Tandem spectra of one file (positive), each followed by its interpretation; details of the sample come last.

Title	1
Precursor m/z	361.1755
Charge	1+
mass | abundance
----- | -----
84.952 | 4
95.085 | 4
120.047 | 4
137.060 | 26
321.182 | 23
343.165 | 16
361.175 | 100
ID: Formula C19H24N2O5 ([M+H]+), rings plus double bonds: 9. No structure assigned. RT = 356 s.
Annotated peaks: 361.175: C19H25N2O5+ precursor | 343.165: C19H23N2O4+ (loss of H2O) | 137.060: C8H9O2+ | 95.085: C7H11+

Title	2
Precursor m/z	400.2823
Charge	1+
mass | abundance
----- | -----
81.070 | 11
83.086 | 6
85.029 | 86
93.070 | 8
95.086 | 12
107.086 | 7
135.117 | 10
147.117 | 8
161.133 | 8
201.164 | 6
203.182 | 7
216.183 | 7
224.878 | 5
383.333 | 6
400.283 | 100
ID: C23H39NNaO3+; most likely C23H39NO3 as [M+Na]+. No structure assigned. Class: Benzene and substituted derivatives. This ion alone may not settle the call. (p = 0.93). RT = 398 s.
Annotated peaks: 400.283: C23H39NNaO3+ precursor | 201.164: C15H21+ (loss of C8H18NNaO3) | 161.133: C12H17+ | 147.117: C11H15+ | 135.117: C10H15+ | 107.086: C8H11+ | 95.086: C7H11+ | 93.070: C7H9+ | 85.029: C4H5O2+ | 83.086: C6H11+ | 81.070: C6H9+

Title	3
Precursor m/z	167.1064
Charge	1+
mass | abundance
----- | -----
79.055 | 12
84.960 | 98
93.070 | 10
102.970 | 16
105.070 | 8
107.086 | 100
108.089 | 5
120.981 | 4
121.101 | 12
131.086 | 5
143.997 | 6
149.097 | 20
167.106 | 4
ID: Ion formula C10H15O2+; adduct and structure open. (p = 1.00). RT = 345 s.
Annotated peaks: 167.106: C10H15O2+ precursor | 149.097: C10H13O+ (loss of H2O) | 131.086: C10H11+ (loss of 2 H2O) | 121.101: C9H13+ (loss of CH2O2) | 107.086: C8H11+ (loss of C2H4O2) | 105.070: C8H9+ (loss of C2H6O2) | 93.070: C7H9+ (loss of C3H6O2) | 79.055: C6H7+ (loss of C4H8O2)

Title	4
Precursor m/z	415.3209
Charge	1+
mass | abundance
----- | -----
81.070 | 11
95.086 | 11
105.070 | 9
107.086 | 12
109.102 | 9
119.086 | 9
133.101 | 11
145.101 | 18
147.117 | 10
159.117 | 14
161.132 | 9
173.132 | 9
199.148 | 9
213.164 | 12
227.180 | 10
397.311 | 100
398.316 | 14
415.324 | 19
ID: Putatively trihydroxycholestanoic acid (C27H46O5, [M+H-2H2O]+): CC(CCCC(C)C1CCC2C3C(O)CC4CC(O)CCC4(C)C3CC(O)C12C)C(=O)O. Class: Lipids and lipid-like molecules > Steroids and steroid derivatives. RT = 350 s.
Annotated peaks: 415.324: C27H43O3+ precursor | 397.311: C27H41O2+ (loss of H2O) | 227.180: C17H23+ (loss of C10H20O3) | 213.164: C16H21+ | 199.148: C15H19+ | 173.132: C13H17+ | 161.132: C12H17+ | 159.117: C12H15+ | 147.117: C11H15+ | 145.101: C11H13+ | 133.101: C10H13+ | 119.086: C9H11+ | 109.102: C8H13+ | 107.086: C8H11+ | 105.070: C8H9+ | 95.086: C7H11+

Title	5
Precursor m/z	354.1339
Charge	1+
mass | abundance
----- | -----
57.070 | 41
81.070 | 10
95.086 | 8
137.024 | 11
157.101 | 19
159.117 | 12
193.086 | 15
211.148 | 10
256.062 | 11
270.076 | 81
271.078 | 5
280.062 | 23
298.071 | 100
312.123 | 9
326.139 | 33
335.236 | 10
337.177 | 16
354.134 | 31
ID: Ion formula C20H20NO5+; adduct and structure open. (p = 0.98). RT = 279 s.
Annotated peaks: 354.134: C20H20NO5+ precursor | 326.139: C19H20NO4+ (loss of CO) | 312.123: C18H18NO4+ (loss of C2H2O) | 298.071: C16H12NO5+ (loss of C4H8) | 280.062: C16H10NO4+ (loss of C4H10O) | 270.076: C15H12NO4+ (loss of C5H8O) | 256.062: C14H10NO4+ (loss of C6H10O) | 193.086: C11H13O3+ (loss of C9H7NO2) | 159.117: C12H15+ (loss of C8H5NO5) | 157.101: C12H13+ (loss of C8H7NO5) | 137.024: C7H5O3+ | 95.086: C7H11+ | 81.070: C6H9+ | 57.070: C4H9+

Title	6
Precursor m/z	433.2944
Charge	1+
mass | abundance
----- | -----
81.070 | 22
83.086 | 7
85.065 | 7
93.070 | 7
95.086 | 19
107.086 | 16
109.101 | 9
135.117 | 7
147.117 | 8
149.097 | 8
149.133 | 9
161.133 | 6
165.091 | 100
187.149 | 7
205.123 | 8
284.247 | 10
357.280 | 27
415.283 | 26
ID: Best ion formula, uncertain: C26H41O5+. (p = 0.70). RT = 343 s.
Annotated peaks: 357.280: C24H37O2+ (loss of C2H4O3) | 205.123: C13H17O2+ | 187.149: C14H19+ | 165.091: C10H13O2+ | 161.133: C12H17+ | 149.133: C11H17+ | 149.097: C10H13O+ | 147.117: C11H15+ | 135.117: C10H15+ | 109.101: C8H13+ | 107.086: C8H11+ | 95.086: C7H11+ | 93.070: C7H9+ | 85.065: C5H9O+ | 83.086: C6H11+ | 81.070: C6H9+

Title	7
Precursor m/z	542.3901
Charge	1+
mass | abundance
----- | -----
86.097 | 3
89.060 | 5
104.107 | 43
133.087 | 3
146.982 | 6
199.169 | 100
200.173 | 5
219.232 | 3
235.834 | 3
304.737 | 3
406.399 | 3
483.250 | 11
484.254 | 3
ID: Ion formula C26H56NO10+; adduct and structure open. Class: Fatty Acyls. (p = 0.96). RT = 360 s.
Annotated peaks: 199.169: C12H23O2+ | 89.060: C4H9O2+

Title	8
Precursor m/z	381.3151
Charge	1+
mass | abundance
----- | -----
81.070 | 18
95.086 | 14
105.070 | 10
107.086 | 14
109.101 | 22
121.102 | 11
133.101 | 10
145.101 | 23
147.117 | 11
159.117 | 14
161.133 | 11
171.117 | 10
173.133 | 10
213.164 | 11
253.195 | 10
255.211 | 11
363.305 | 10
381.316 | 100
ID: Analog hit: 24-oxocholesterol (LMST01010133) | CC(C)C(=O)CCC(C)C1CCC2C3CC=C4CC(O)CCC4(C)C3CCC12C | [M+H-H2O]+ | delta -2.0157 | -H2. That gives C27H41O+. Treat the relationship as a lead only. RT = 260 s.
Annotated peaks: 381.316: C27H41O+ precursor | 363.305: C27H39+ (loss of H2O) | 255.211: C19H27+ (loss of C8H14O) | 253.195: C19H25+ (loss of C8H16O) | 213.164: C16H21+ (loss of C11H20O) | 173.133: C13H17+ | 171.117: C13H15+ | 161.133: C12H17+ | 159.117: C12H15+ | 147.117: C11H15+ | 145.101: C11H13+ | 133.101: C10H13+ | 121.102: C9H13+ | 109.101: C8H13+ | 107.086: C8H11+ | 105.070: C8H9+ | 95.086: C7H11+ | 81.070: C6H9+

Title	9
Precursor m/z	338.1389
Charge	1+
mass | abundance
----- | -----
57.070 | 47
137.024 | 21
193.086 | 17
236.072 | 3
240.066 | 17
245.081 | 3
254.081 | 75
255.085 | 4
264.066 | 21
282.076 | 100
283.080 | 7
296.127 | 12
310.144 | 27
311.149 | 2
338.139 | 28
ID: Ion formula C20H20NO4+; adduct and structure open. (p = 0.92). RT = 294 s.
Annotated peaks: 338.139: C20H20NO4+ precursor | 310.144: C19H20NO3+ (loss of CO) | 282.076: C16H12NO4+ (loss of C4H8) | 264.066: C16H10NO3+ (loss of C4H10O) | 254.081: C15H12NO3+ (loss of C5H8O) | 240.066: C14H10NO3+ (loss of C6H10O) | 193.086: C11H13O3+ (loss of C9H7NO) | 137.024: C7H5O3+ | 57.070: C4H9+

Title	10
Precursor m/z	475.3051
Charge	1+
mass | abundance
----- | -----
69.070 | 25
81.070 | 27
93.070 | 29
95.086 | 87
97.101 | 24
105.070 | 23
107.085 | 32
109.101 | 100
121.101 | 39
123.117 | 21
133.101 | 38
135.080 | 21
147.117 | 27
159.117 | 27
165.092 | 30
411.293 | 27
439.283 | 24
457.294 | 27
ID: Ion formula C28H43O6+; adduct and structure open. (p = 0.96). RT = 284 s.
Annotated peaks: 457.294: C28H41O5+ (loss of H2O) | 439.283: C28H39O4+ (loss of 2 H2O) | 165.092: C10H13O2+ | 159.117: C12H15+ | 147.117: C11H15+ | 135.080: C9H11O+ | 133.101: C10H13+ | 123.117: C9H15+ | 121.101: C9H13+ | 109.101: C8H13+ | 107.085: C8H11+ | 105.070: C8H9+ | 97.101: C7H13+ | 95.086: C7H11+ | 93.070: C7H9+ | 81.070: C6H9+ | 69.070: C5H9+

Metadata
Source: Rattus norvegicus
Mass spectrometer: Q Exactive
Preparation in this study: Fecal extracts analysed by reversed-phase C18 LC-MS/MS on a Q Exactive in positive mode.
Setting: normal light-dark cycle
Material: feces
Treatment: control diet
Study: ONR Primary - Rat - fecal
